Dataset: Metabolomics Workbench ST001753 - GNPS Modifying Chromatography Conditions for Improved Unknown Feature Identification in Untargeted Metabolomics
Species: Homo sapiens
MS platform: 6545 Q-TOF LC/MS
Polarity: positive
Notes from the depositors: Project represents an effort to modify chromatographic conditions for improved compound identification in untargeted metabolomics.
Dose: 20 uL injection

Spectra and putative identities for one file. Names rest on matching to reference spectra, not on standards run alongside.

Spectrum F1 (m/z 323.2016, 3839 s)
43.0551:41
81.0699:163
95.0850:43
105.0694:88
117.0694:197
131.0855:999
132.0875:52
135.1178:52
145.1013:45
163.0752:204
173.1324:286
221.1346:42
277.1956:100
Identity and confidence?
Peaks explained: 173.1324 C13H17+, 163.0752 C10H11O2+, 131.0855 C10H11+. The ion is C22H27O2+. Estimated probability 0.99.

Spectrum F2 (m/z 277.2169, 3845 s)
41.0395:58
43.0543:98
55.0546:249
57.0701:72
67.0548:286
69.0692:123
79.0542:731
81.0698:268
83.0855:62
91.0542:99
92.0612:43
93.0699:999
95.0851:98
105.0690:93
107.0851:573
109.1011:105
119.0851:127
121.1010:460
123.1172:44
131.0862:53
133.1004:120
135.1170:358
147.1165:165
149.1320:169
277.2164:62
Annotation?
Assigned ions: 121.1010 C9H13+, 107.0851 C8H11+, 93.0699 C7H9+, 79.0542 C6H7+. C18H30O3, seen as [M+H-H2O]+: FA 18:3;O.

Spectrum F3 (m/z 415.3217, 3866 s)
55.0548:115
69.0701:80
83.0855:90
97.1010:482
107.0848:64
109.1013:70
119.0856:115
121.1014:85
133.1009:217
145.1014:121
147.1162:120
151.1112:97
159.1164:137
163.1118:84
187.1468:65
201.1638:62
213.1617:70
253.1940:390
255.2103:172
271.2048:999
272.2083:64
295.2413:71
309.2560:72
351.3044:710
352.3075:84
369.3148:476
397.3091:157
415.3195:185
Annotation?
Fragment formulas: 351.3044 C26H39+, 271.2048 C19H27O+, 97.1010 C7H13+. The ion is C27H43O3+. Estimated probability 1.00.

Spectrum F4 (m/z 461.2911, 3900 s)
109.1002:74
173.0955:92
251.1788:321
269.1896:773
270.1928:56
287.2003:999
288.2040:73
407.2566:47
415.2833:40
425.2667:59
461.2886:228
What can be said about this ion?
Assigned ions: 425.2667 C27H37O4+, 287.2003 C19H27O2+, 269.1896 C19H25O+, 251.1788 C19H23+, 173.0955 C12H13O+, 109.1002 C8H13+. Likely formula C27H40O6 ([M+H]+, ion C27H41O6+). Class: Steroids and steroid derivatives. Estimated probability 0.96.

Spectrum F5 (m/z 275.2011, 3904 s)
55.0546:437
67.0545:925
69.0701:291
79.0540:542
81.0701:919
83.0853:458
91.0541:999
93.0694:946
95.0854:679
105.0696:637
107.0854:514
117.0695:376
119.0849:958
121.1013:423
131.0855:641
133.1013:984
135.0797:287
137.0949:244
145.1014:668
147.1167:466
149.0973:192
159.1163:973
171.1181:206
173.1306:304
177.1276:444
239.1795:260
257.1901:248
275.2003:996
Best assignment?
The ion is C18H27O2+. Estimated probability 1.00.

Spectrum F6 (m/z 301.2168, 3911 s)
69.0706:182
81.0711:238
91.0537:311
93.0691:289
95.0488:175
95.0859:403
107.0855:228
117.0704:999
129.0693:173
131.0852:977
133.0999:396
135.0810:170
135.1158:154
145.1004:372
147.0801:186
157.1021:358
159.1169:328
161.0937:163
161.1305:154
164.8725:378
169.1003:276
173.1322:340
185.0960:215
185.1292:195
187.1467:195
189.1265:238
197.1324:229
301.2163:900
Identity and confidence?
Fragment formulas: 131.0852 C10H11+, 117.0704 C9H9+. The ion is C20H29O2+. Estimated probability 1.00.

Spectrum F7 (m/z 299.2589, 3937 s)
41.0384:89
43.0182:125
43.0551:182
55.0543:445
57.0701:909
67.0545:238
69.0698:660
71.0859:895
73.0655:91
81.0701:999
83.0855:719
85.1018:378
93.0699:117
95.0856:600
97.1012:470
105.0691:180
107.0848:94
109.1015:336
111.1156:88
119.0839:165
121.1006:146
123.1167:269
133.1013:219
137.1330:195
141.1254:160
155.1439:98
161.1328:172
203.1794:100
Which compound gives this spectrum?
The ion is C18H35O3+. Estimated probability 1.00.

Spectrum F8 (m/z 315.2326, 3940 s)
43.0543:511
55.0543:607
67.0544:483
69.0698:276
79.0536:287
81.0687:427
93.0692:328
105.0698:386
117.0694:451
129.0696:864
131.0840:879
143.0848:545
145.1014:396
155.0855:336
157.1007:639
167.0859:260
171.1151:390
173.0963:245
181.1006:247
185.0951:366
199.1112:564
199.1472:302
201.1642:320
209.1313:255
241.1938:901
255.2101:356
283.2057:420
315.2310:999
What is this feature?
Fragment formulas: 241.1938 C18H25+, 157.1007 C12H13+, 129.0696 C10H9+. The ion is C21H31O2+. Estimated probability 1.00.

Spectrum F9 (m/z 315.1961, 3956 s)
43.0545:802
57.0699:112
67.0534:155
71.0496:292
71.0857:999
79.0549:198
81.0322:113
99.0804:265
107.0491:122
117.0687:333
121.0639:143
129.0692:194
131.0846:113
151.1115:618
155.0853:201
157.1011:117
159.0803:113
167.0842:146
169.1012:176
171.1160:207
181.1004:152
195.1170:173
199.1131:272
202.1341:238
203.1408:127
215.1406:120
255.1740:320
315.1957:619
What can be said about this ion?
Main product ions: 255.1740 C18H23O+, 151.1115 C10H15O+, 99.0804 C6H11O+, 71.0857 C5H11+, 71.0496 C4H7O+, 43.0545 C3H7+. The ion is C20H27O3+. Estimated probability 0.99.

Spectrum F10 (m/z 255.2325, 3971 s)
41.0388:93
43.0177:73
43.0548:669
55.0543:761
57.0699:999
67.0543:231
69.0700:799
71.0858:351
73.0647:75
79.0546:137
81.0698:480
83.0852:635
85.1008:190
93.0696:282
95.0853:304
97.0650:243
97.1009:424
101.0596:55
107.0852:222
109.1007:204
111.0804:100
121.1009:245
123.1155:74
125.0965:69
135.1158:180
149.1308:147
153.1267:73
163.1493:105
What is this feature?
The ion is C16H31O2+. Estimated probability 1.00.

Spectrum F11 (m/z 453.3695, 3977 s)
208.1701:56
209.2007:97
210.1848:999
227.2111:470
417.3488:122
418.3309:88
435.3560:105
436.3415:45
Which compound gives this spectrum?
Main product ions: 435.3560 C26H47N2O3+, 418.3309 C26H44NO3+, 227.2111 C13H27N2O+, 210.1848 C13H24NO+, 209.2007 C13H25N2+, 208.1701 C13H22NO+. Best ion formula, uncertain: C26H49N2O4+. Estimated probability 0.85.

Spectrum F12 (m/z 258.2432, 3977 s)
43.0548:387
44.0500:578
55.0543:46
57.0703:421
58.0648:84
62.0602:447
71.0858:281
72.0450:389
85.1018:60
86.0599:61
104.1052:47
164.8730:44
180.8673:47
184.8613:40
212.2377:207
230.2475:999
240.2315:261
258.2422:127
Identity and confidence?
NAE 13:0, C15H31NO2, [M+H]+; N-acylethanolamine by its class-specific fragments. Branching and the place of the chain on the backbone are not determined.
